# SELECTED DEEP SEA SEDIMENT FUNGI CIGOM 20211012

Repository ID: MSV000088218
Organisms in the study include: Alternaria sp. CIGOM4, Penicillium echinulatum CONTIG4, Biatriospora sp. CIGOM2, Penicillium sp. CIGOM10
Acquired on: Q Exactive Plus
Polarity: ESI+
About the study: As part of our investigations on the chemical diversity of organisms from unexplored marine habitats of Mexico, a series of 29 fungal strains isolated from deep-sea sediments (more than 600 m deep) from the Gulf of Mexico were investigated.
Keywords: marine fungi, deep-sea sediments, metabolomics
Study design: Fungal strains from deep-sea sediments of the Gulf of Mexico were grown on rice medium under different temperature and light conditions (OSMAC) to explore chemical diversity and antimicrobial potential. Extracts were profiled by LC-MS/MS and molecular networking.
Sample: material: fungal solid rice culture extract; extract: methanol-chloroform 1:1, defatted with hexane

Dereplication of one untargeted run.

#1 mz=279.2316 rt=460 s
(57.0707 316) [C4H9+] | (67.0550 643) [C5H7+] | (69.0706 842) [C5H9+] | (71.0862 315) [C5H11+] | (81.0704 861) [C6H9+] | (83.0861 483) [C6H11+] | (93.0703 468) [C7H9+] | (95.0859 799) [C7H11+] | (107.0858 399) [C8H11+] | (109.1014 532) [C8H13+] | (121.1013 434) [C9H13+] | (135.1167 555) [C10H15+] | (153.1272 1000) [C10H17O+] | (279.2314 365) [C18H31O2+ (precursor)]
Call: Composition C18H31O2+; not identified further. Likely class: Fatty Acyls. Estimated probability 1.00.

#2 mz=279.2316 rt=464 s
(67.0549 610) [C5H7+] | (69.0706 467) [C5H9+] | (81.0704 1000) [C6H9+] | (83.0861 283) [C6H11+] | (93.0703 260) [C7H9+] | (95.0859 966) [C7H11+] | (99.0808 303) [C6H11O+] | (107.0857 283) [C8H11+] | (109.1014 485) [C8H13+] | (121.1013 311) [C9H13+] | (123.1168 318) [C9H15+] | (135.1167 375) [C10H15+] | (153.1272 452) [C10H17O+] | (279.2314 419) [C18H31O2+ (precursor)]
Call: Composition C18H31O2+; not identified further. Estimated probability 1.00.

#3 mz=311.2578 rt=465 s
(67.0549 567) [C5H7+] | (69.0706 635) [C5H9+] | (71.0862 536) [C5H11+] | (81.0704 925) [C6H9+] | (83.0861 530) [C6H11+] | (95.0859 1000) [C7H11+] | (107.0858 474) [C8H11+] | (109.1014 704) [C8H13+] | (121.1012 713) [C9H13+] | (125.0960 509) [C8H13O+] | (135.1167 710) [C10H15+] | (153.1272 929) [C10H17O+] | (233.2261 564) [C17H29+ (C2H6O3 lost)] | (279.2314 529)
Call: Composition C19H35O3+; not identified further. Estimated probability 1.00.

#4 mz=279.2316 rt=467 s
(67.0549 625) [C5H7+] | (69.0706 157) [C5H9+] | (81.0704 922) [C6H9+] | (83.0861 134) [C6H11+] | (95.0859 1000) [C7H11+] | (107.0858 115) [C8H11+] | (109.1014 435) [C8H13+] | (121.1013 126) [C9H13+] | (123.1169 285) [C9H15+] | (135.1167 133) [C10H15+] | (137.1324 197) [C10H17+] | (154.0496 100) | (173.1322 109) | (279.2314 184) [C18H31O2+ (precursor)]
Call: Composition C18H31O2+; not identified further. Estimated probability 1.00.

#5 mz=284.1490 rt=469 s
(69.0706 49) [C5H9+] | (83.0860 43) [C6H11+] | (87.0445 64) [C4H7O2+] | (97.1016 52) [C7H13+] | (153.0908 215) [C9H13O2+] | (181.0857 130) [C10H13O3+] | (198.1123 542) [C10H16NO3+ (C4H6O2 lost)] | (199.1157 63) | (212.1280 56) [C11H18NO3+ (C3H4O2 lost)] | (222.1122 277) [C12H16NO3+ (C2H6O2 lost)] | (223.1160 34) | (240.1227 419) [C12H18NO4+ (C2H4O lost)] | (241.1263 45) | (284.1488 1000) [C14H22NO5+ (precursor)]
Call: Likely formula C14H21NO5 ([M+H]+, ion C14H22NO5+). Estimated probability 0.92.

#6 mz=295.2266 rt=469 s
(67.0550 899) [C5H7+] | (71.0862 780) [C5H11+] | (81.0704 1000) [C6H9+] | (83.0861 546) [C6H11+] | (93.0703 557) [C7H9+] | (95.0860 822) [C7H11+] | (97.1016 486) [C7H13+] | (99.0808 847) [C6H11O+] | (107.0858 582) [C8H11+] | (109.1014 558) [C8H13+] | (125.0962 631) [C8H13O+] | (135.1168 509) [C10H15+] | (151.1116 774) [C10H15O+] | (277.2158 853) [C18H29O2+ (H2O lost)]
Call: Composition C18H31O3+; not identified further. Estimated probability 1.00.

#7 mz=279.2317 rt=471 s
(67.0549 610) [C5H7+] | (69.0706 168) [C5H9+] | (81.0705 981) [C6H9+] | (83.0861 140) [C6H11+] | (95.0860 1000) [C7H11+] | (97.1017 100) [C7H13+] | (107.0857 105) [C8H11+] | (109.1014 441) [C8H13+] | (121.1012 104) [C9H13+] | (123.1170 304) [C9H15+] | (135.1168 108) [C10H15+] | (137.1325 207) [C10H17+] | (173.1323 143) | (279.2314 166) [C18H31O2+ (precursor)]
Call: Composition C18H31O2+; not identified further. Estimated probability 1.00.

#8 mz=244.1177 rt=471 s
(154.0497 1000) [C7H8NO3+ (C4H10O2 lost)] | (155.0532 76) | (168.0654 101) [C8H10NO3+ (C3H8O2 lost)] | (210.1122 333) | (211.1155 44)
Call: Likely formula C11H17NO5 ([M+H]+, ion C11H18NO5+). Estimated probability 0.95.

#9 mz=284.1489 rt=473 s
(69.0706 54) [C5H9+] | (83.0860 57) [C6H11+] | (87.0446 70) [C4H7O2+] | (97.1015 63) [C7H13+] | (153.0908 214) [C9H13O2+] | (181.0857 143) [C10H13O3+] | (198.1123 574) [C10H16NO3+ (C4H6O2 lost)] | (199.1150 50) | (212.1281 62) [C11H18NO3+ (C3H4O2 lost)] | (222.1121 284) [C12H16NO3+ (C2H6O2 lost)] | (240.1226 426) [C12H18NO4+ (C2H4O lost)] | (241.1265 47) | (282.2788 75) | (284.1488 1000) [C14H22NO5+ (precursor)]
Call: Likely formula C14H21NO5 ([M+H]+, ion C14H22NO5+). Estimated probability 0.91.

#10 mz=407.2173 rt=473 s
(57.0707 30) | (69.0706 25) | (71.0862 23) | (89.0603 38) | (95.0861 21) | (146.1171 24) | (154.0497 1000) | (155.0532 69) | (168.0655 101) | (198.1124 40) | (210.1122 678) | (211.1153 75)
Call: No confident match or formula.

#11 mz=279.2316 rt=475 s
(67.0550 630) [C5H7+] | (69.0706 148) [C5H9+] | (81.0705 1000) [C6H9+] | (83.0860 120) [C6H11+] | (95.0860 902) [C7H11+] | (107.0859 96) [C8H11+] | (109.1015 429) [C8H13+] | (121.1013 132) [C9H13+] | (123.1170 285) [C9H15+] | (135.1168 123) [C10H15+] | (137.1325 223) [C10H17+] | (154.0498 145) | (173.1324 130) | (279.2314 179) [C18H31O2+ (precursor)]
Call: Composition C18H31O2+; not identified further. Estimated probability 1.00.

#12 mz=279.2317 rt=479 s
(67.0550 654) [C5H7+] | (69.0706 197) [C5H9+] | (81.0705 955) [C6H9+] | (83.0861 149) [C6H11+] | (93.0704 111) [C7H9+] | (95.0859 1000) [C7H11+] | (107.0858 119) [C8H11+] | (109.1014 443) [C8H13+] | (121.1013 123) [C9H13+] | (123.1170 272) [C9H15+] | (135.1168 148) [C10H15+] | (137.1324 208) [C10H17+] | (154.0497 209) | (279.2313 210) [C18H31O2+ (precursor)]
Call: Composition C18H31O2+; not identified further. Estimated probability 1.00.

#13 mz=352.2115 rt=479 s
(67.0549 69) [C5H7+] | (95.0858 32) | (109.1014 86) [C8H13+] | (119.0857 171) [C9H11+] | (137.0960 1000) [C9H13O+] | (138.0994 94) | (154.0498 225) [C7H8NO3+] | (198.1124 164) [C10H16NO3+] | (210.1123 104) [C11H16NO3+] | (236.1279 59) [C13H18NO3+] | (292.1900 38) | (316.1903 85) | (334.2008 263) | (335.2035 51)
Call: Likely formula C19H29NO5 ([M+H]+, ion C19H30NO5+). Estimated probability 0.87.

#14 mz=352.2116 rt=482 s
(67.0549 65) [C5H7+] | (95.0860 25) | (109.1015 78) [C8H13+] | (119.0857 155) [C9H11+] | (137.0960 1000) [C9H13O+] | (138.0994 97) | (154.0497 215) [C7H8NO3+] | (198.1124 163) [C10H16NO3+] | (210.1123 92) [C11H16NO3+] | (236.1280 49) [C13H18NO3+] | (292.1901 41) | (316.1905 80) [C19H26NO3+ (2 H2O lost)] | (334.2008 248) | (335.2036 63)
Call: Likely formula C19H29NO5 ([M+H]+, ion C19H30NO5+). Estimated probability 0.87.

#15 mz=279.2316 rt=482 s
(67.0549 675) [C5H7+] | (69.0706 177) [C5H9+] | (81.0705 989) [C6H9+] | (83.0860 121) [C6H11+] | (95.0859 1000) [C7H11+] | (107.0859 117) [C8H11+] | (109.1014 458) [C8H13+] | (121.1013 139) [C9H13+] | (123.1168 302) [C9H15+] | (135.1168 144) [C10H15+] | (137.1323 202) [C10H17+] | (154.0497 216) | (173.1322 120) | (279.2317 203) [C18H31O2+ (precursor)]
Call: Composition C18H31O2+; not identified further. Estimated probability 1.00.

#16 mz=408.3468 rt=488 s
(72.0451 68) [C3H6NO+] | (86.0969 105) [C5H12N+] | (104.1072 26) | (128.1070 387) [C7H14NO+] | (129.1102 25) | (146.1174 1000) [C7H16NO2+] | (147.1211 59)
Call: Likely formula C25H45NO3 ([M+H]+, ion C25H46NO3+). Estimated probability 0.89.
Structure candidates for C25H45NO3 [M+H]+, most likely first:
- CCCCCC=CCC=CCCCCCCCC(=O)OCCCCCNC(C)=O (in silico): 0.11
- something else: 0.89

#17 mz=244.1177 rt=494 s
(154.0497 1000) [C7H8NO3+ (C4H10O2 lost)] | (155.0533 67) | (168.0653 100) [C8H10NO3+ (C3H8O2 lost)] | (210.1121 328) | (211.1155 38)
Call: Likely formula C11H17NO5 ([M+H]+, ion C11H18NO5+). Estimated probability 0.95.

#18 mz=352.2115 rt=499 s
(67.0549 65) [C5H7+] | (109.1014 75) [C8H13+] | (119.0857 172) [C9H11+] | (137.0960 1000) [C9H13O+] | (138.0994 97) | (154.0497 255) [C7H8NO3+] | (198.1123 163) [C10H16NO3+] | (210.1122 169) [C11H16NO3+] | (236.1278 60) [C13H18NO3+] | (292.1900 36) | (316.1903 76) | (334.2010 272) [C19H28NO4+ (H2O lost)] | (335.2036 59) | (352.2143 44) [C19H30NO5+ (precursor)]
Call: Likely formula C19H29NO5 ([M+H]+, ion C19H30NO5+). Estimated probability 0.87.

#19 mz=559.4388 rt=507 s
(57.0707 246) [C4H9+] | (69.0706 69) [C5H9+] | (71.0862 305) [C5H11+] | (73.0291 220) [C3H5O2+] | (77.0061 33) | (81.0706 30) | (83.0860 72) [C6H11+] | (85.1017 183) [C6H13+] | (95.0860 31) | (97.1016 70) [C7H13+] | (99.1172 35) | (105.0008 1000) [C3H5O2S+] | (111.1172 38) | (123.0112 66) [C3H7O3S+]
Call: Composition C32H63O5S+; not identified further. Estimated probability 0.93.

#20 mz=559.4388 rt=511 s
(57.0707 297) [C4H9+] | (67.0549 71) [C5H7+] | (69.0706 84) [C5H9+] | (71.0862 337) [C5H11+] | (73.0291 235) [C3H5O2+] | (81.0705 100) [C6H9+] | (83.0861 67) [C6H11+] | (85.1017 201) [C6H13+] | (95.0859 101) [C7H11+] | (97.1014 88) [C7H13+] | (105.0007 1000) [C3H5O2S+] | (111.1170 54) [C8H15+] | (123.0111 67) [C3H7O3S+] | (232.0937 64)
Call: Composition C32H63O5S+; not identified further. Estimated probability 0.93.

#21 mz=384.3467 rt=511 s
(72.0450 62) [C3H6NO+] | (86.0969 104) [C5H12N+] | (104.1073 32) | (128.1070 384) [C7H14NO+] | (129.1104 21) | (146.1174 1000) [C7H16NO2+] | (147.1208 67)
Call: Likely formula C23H45NO3 ([M+H]+, ion C23H46NO3+). Likely class: Fatty Acyls. Estimated probability 0.96.

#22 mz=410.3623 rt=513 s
(69.0706 21) | (72.0450 69) [C3H6NO+] | (86.0969 106) [C5H12N+] | (104.1072 37) | (128.1070 382) [C7H14NO+] | (129.1104 25) | (146.1174 1000) [C7H16NO2+] | (147.1210 68)
Call: Likely formula C25H47NO3 ([M+H]+, ion C25H48NO3+). Likely class: Fatty Acyls. Estimated probability 0.89.

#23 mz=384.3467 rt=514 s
(72.0450 61) [C3H6NO+] | (86.0970 107) [C5H12N+] | (104.1074 27) | (128.1070 382) [C7H14NO+] | (146.1174 1000) [C7H16NO2+] | (147.1209 66)
Call: Likely formula C23H45NO3 ([M+H]+, ion C23H46NO3+). Estimated probability 0.96.

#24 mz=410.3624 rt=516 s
(72.0450 68) [C3H6NO+] | (86.0970 103) [C5H12N+] | (104.1073 28) | (128.1070 387) [C7H14NO+] | (146.1174 1000) [C7H16NO2+] | (147.1208 70)
Call: Likely formula C25H47NO3 ([M+H]+, ion C25H48NO3+). Estimated probability 0.89.

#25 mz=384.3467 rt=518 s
(71.0861 20) | (72.0450 50) [C3H6NO+] | (86.0969 358) [C5H12N+] | (104.1072 25) | (128.1070 321) [C7H14NO+] | (146.1173 1000) [C7H16NO2+] | (147.1209 79)
Call: Likely formula C23H45NO3 ([M+H]+, ion C23H46NO3+). Estimated probability 0.96.

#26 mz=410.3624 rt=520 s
(69.0705 31) | (72.0451 68) [C3H6NO+] | (86.0969 107) [C5H12N+] | (104.1073 36) | (128.1070 406) [C7H14NO+] | (129.1105 29) | (146.1174 1000) [C7H16NO2+] | (147.1209 79)
Call: Likely formula C25H47NO3 ([M+H]+, ion C25H48NO3+). Estimated probability 0.89.

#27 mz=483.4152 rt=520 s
(55.0551 29) | (57.0707 27) | (69.0705 26) | (70.0658 79) [C4H8N+] | (72.0814 786) [C4H10N+] | (73.0847 26) | (81.0704 27) | (86.0969 1000) [C5H12N+] | (87.1002 39) | (89.0601 23) | (95.0860 27) | (109.1015 26) | (132.1018 212) [C6H14NO2+] | (146.1174 296) [C7H16NO2+]
Call: Composition C28H55N2O4+; not identified further. Likely class: Carboxylic acids and derivatives. Estimated probability 0.99.

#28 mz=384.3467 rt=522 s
(69.0706 34) | (71.0861 31) | (72.0450 41) [C3H6NO+] | (72.0815 22) | (81.0704 29) | (86.0969 625) [C5H12N+] | (87.1003 32) | (95.0860 37) | (104.1076 22) | (109.1016 37) | (128.1069 260) [C7H14NO+] | (146.1174 1000) [C7H16NO2+] | (147.1209 75) | (279.2308 27)
Call: Likely formula C23H45NO3 ([M+H]+, ion C23H46NO3+). Estimated probability 0.96.
Structure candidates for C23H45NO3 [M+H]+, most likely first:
- methyl (2S)-2-(hexadecanoylamino)-4-methylpentanoate, CCCCCCCCCCCCCCCC(=O)NC(CC(C)C)C(=O)OC: 0.17
- something else: 0.83

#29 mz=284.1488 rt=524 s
(86.0969 44) [C5H12N+] | (87.0445 76) [C4H7O2+] | (128.1069 87) [C7H14NO+] | (153.0907 206) [C9H13O2+] | (181.0857 158) [C10H13O3+] | (198.1122 561) [C10H16NO3+ (C4H6O2 lost)] | (199.1157 59) | (212.1275 60) | (222.1120 299) [C12H16NO3+ (C2H6O2 lost)] | (223.1148 40) | (224.1286 28) [C12H18NO3+ (C2H4O2 lost)] | (240.1225 435) [C12H18NO4+ (C2H4O lost)] | (241.1254 51) | (284.1487 1000) [C14H22NO5+ (precursor)]
Call: Likely formula C14H21NO5 ([M+H]+, ion C14H22NO5+). Estimated probability 0.94.

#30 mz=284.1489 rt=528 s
(86.0970 35) [C5H12N+] | (87.0446 84) [C4H7O2+] | (89.0600 28) [C4H9O2+] | (128.1071 49) [C7H14NO+] | (153.0908 230) [C9H13O2+] | (181.0857 175) [C10H13O3+] | (198.1122 597) [C10H16NO3+ (C4H6O2 lost)] | (199.1155 58) | (212.1282 64) [C11H18NO3+ (C3H4O2 lost)] | (222.1121 305) [C12H16NO3+ (C2H6O2 lost)] | (223.1146 37) | (240.1225 464) [C12H18NO4+ (C2H4O lost)] | (241.1252 50) | (284.1488 1000) [C14H22NO5+ (precursor)]
Call: Likely formula C14H21NO5 ([M+H]+, ion C14H22NO5+). Estimated probability 0.94.

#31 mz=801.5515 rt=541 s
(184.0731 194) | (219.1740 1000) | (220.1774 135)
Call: Unknown.

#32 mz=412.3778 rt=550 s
(57.0708 61) [C4H9+] | (67.0550 59) [C5H7+] | (69.0706 79) [C5H9+] | (72.0451 83) [C3H6NO+] | (81.0705 43) [C6H9+] | (86.0969 212) [C5H12N+] | (95.0860 45) [C7H11+] | (97.0652 62) [C6H9O+] | (109.0651 47) [C7H9O+] | (109.1014 543) [C8H13+] | (110.1047 57) | (128.1070 343) [C7H14NO+] | (146.1174 1000) [C7H16NO2+] | (147.1214 54)
Call: Likely formula C25H49NO3 ([M+H]+, ion C25H50NO3+). Estimated probability 0.91.

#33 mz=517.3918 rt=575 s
(55.0186 25) | (55.0552 30) | (57.0707 226) [C4H9+] | (69.0706 36) | (71.0862 195) [C5H11+] | (73.0291 278) [C3H5O2+] | (77.0060 39) | (83.0860 48) [C6H11+] | (85.1017 171) [C6H13+] | (89.0058 26) | (97.1016 65) [C7H13+] | (105.0008 1000) [C3H5O2S+] | (111.1172 34) | (123.0114 88) [C3H7O3S+]
Call: Composition C29H57O5S+; not identified further. Estimated probability 0.96.
